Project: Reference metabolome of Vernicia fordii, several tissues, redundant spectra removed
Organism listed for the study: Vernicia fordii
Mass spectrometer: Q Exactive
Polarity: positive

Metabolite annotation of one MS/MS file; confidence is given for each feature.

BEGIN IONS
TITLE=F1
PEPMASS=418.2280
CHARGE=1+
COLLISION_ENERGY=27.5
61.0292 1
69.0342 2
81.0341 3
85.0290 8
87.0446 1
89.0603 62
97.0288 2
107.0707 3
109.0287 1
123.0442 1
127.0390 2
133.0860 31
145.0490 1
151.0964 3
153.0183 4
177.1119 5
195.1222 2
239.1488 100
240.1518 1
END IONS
Ion C16H36NO11+, likely [M+NH4]+ of C16H32O11; structure open. Class: Organooxygen compounds. Confidence 0.99.
Possible structures for C16H32O11 [M+NH4]+ (probability): OCCOCCOCCOCCOCCOC1OC(CO)C(O)C(O)C1O (in silico), p=0.20; other, p=0.80

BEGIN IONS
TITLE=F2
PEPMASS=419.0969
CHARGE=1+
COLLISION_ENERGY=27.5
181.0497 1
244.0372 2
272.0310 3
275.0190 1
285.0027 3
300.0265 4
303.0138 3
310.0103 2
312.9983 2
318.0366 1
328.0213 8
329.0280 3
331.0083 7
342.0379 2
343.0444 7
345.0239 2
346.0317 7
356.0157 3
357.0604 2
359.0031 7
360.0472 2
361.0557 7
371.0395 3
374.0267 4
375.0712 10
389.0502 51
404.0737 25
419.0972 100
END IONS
Ion formula C20H19O10+; adduct and structure open. Confidence 0.99.

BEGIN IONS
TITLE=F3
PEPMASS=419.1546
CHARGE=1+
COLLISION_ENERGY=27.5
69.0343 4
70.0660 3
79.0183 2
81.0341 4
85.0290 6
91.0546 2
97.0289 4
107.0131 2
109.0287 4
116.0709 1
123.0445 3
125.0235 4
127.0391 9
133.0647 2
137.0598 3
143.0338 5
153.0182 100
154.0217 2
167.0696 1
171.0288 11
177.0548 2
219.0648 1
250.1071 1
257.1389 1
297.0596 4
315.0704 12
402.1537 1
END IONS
Ion formula C18H27O11+; adduct and structure open. Class: Fatty Acyls. Confidence 0.99.

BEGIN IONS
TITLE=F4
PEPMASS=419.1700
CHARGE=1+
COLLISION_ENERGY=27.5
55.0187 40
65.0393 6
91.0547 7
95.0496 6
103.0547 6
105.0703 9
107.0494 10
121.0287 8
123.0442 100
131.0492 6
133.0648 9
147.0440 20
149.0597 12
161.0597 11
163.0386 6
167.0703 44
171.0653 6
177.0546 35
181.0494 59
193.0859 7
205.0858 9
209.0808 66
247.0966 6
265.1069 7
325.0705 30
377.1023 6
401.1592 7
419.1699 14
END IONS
Fragment formulas: 209.0808 C11H13O4+, 123.0442 C7H7O2+. Ion formula C22H27O8+; adduct and structure open. Confidence 1.00.
Possible structures (probability): syringaresinol, COc1cc(C2OCC3C(c4cc(OC)c(O)c(OC)c4)OCC23)cc(OC)c1O as [M+H]+, p=0.13; COc1cc(C(O)C(CO)Oc2c(OC)cc(C=CCO)cc2OC)cc(OC)c1O as [M+H-H2O]+, p=0.04; COc1cc(C2OC(c3cc(OC)c(O)c(OC)c3)C(CO)C2CO)cc(OC)c1O as [M+H-H2O]+, p=0.04; other, p=0.79

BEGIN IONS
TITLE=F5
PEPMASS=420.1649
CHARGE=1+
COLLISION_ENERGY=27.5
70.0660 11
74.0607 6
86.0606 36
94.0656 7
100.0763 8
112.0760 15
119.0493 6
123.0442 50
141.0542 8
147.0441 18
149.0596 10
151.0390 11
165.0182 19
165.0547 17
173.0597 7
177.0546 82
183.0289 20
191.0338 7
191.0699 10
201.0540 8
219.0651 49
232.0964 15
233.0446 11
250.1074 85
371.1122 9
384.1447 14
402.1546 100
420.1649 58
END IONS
Fragment formulas: 402.1546 C21H24NO7+, 250.1074 C13H16NO4+, 219.0651 C12H11O4+, 177.0546 C10H9O3+, 123.0442 C7H7O2+, 86.0606 C4H8NO+. Ion formula C21H26NO8+; adduct and structure open. Class: Flavonoids. Confidence 1.00.

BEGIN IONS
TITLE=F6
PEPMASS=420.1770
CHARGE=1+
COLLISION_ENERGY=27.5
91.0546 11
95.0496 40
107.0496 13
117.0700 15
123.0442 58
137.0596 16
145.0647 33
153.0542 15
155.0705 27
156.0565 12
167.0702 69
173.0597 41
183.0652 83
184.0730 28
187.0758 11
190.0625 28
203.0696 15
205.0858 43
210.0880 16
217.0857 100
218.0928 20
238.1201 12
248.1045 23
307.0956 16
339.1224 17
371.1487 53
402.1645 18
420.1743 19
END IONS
Fragments: 217.0857 C13H13O3+, 183.0652 C9H11O4+, 167.0702 C9H11O3+. Lyoniresinol, C22H28O8, [M]+, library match (level 2). SMILES COc1cc(C2c3c(cc(OC)c(O)c3OC)CC(CO)C2CO)cc(OC)c1O A positional isomer or stereoisomer could give the same spectrum. Class: Aryltetralin lignans.

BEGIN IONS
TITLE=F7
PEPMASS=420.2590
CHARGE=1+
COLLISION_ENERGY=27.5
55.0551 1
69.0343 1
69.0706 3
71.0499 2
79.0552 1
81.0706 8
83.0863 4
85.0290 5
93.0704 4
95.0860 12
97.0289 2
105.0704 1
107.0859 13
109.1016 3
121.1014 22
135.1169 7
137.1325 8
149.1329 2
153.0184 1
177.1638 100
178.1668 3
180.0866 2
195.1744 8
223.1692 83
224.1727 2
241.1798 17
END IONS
Ion C20H38NO8+, likely [M+NH4]+ of C20H34O8; structure open. Confidence 0.97.

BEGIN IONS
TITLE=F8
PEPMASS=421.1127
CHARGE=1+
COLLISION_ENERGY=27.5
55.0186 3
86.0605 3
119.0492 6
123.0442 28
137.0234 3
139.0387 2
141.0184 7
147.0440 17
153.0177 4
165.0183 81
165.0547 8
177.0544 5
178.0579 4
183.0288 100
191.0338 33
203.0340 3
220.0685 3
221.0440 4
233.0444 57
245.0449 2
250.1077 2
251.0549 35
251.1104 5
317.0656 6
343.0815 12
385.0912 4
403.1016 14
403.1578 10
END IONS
Ion C20H21O10+, likely [M+H]+ of C20H20O10; structure open. Confidence 0.75.

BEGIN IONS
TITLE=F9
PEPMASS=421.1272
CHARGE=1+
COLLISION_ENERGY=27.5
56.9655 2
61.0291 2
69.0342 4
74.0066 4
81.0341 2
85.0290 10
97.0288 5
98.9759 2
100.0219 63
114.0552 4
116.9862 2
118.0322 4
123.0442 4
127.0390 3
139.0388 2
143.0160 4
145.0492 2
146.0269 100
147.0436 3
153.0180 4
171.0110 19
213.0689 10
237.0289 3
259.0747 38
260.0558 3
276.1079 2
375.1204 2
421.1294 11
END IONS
Peaks explained: 146.0269 C5H8NO2S+, 100.0219 C4H6NS+. Formula only (level 4): C16H24N2O9S, [M+H]+.

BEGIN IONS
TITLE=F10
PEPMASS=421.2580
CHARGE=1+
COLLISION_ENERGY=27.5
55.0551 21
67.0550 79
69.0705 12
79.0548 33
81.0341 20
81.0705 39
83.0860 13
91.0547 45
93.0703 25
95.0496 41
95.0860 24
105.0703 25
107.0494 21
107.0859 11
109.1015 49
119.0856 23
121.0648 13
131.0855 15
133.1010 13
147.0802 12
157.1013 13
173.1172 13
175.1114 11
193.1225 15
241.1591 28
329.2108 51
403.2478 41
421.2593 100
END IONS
Ion formula C24H37O6+; adduct and structure open. Confidence 0.99.

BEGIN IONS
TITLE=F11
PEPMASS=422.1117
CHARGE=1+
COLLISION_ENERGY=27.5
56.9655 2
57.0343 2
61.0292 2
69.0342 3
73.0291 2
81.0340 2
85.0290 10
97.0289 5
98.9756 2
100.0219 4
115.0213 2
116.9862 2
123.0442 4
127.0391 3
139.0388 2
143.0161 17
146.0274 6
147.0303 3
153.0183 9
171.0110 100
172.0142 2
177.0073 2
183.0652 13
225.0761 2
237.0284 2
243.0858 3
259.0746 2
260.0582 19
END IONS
Main product ions: 260.0582 C10H14NO5S+, 171.0110 C7H7O3S+, 143.0161 C6H7O2S+. Ion C16H24NO10S+, likely [M+H]+ of C16H23NO10S; structure open. Confidence 0.93.

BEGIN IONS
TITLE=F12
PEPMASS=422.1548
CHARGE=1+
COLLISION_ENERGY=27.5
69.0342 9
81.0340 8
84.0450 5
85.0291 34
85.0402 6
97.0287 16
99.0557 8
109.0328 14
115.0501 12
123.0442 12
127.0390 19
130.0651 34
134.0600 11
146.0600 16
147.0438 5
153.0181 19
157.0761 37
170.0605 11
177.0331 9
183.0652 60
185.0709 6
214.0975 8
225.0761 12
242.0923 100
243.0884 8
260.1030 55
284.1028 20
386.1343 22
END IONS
Assigned ions: 260.1030 C13H14N3O3+, 242.0923 C13H12N3O2+, 183.0652 C9H11O4+. Ion C19H24N3O8+, likely [M+H]+ of C19H23N3O8; structure open. Confidence 0.91.
